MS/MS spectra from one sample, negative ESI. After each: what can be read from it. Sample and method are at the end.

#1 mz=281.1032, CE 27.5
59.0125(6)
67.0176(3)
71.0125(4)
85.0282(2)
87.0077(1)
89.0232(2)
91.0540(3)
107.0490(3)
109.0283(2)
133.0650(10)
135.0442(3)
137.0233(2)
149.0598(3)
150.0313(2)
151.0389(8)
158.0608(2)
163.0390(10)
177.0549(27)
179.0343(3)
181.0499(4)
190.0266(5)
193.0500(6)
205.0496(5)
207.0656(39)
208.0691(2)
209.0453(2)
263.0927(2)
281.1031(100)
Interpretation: Composition C14H17O6-; not identified further. Confidence 0.93.
Assigned peaks: 281.1031 C14H17O6- precursor; 263.0927 C14H15O5- (H2O lost); 209.0453 C10H9O5- (C4H8O lost); 207.0656 C11H11O4- (C3H6O2 lost); 193.0500 C10H9O4- (C4H8O2 lost); 190.0266 C10H6O4-•; 181.0499 C9H9O4-; 179.0343 C9H7O4-; 177.0549 C10H9O3-; 133.0650 C9H9O-

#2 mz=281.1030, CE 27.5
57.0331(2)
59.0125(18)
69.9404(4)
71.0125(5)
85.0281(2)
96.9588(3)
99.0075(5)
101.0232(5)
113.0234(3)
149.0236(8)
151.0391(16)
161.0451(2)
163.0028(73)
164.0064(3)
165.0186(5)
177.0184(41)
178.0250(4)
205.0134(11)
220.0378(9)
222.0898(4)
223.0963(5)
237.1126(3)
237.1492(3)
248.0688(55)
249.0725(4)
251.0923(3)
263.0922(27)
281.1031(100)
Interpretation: Likely formula C14H18O6 ([M-H]-, ion C14H17O6-). Confidence 0.94.
Assigned peaks: 281.1031 C14H17O6- precursor; 263.0922 C14H15O5- (H2O lost); 248.0688 C13H12O5-•; 220.0378 C11H8O5-•; 177.0184 C9H5O4-; 165.0186 C8H5O4-; 149.0236 C8H5O3-

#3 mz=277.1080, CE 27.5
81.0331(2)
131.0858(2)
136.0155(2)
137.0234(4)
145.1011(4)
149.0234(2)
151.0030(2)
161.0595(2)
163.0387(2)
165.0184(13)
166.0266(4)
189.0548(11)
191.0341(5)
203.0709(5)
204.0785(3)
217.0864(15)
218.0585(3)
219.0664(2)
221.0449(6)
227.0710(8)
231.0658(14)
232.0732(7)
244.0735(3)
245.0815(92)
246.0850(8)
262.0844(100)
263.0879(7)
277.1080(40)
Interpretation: Composition C15H17O5-; not identified further. Confidence 1.00.
Assigned peaks: 277.1080 C15H17O5- precursor; 262.0844 C14H14O5-•; 245.0815 C14H13O4- (CH4O lost); 231.0658 C13H11O4- (C2H6O lost); 227.0710 C14H11O3- (CH6O2 lost); 221.0449 C11H9O5- (C4H8 lost); 217.0864 C13H13O3- (C2H4O2 lost); 203.0709 C12H11O3- (C3H6O2 lost); 191.0341 C10H7O4- (C5H10O lost)

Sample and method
Study organism: Cyperus rotundus
Mass spectrometer: Q Exactive
Title: Reference metabolome of Cyperus rotundus, several tissues, redundant spectra removed
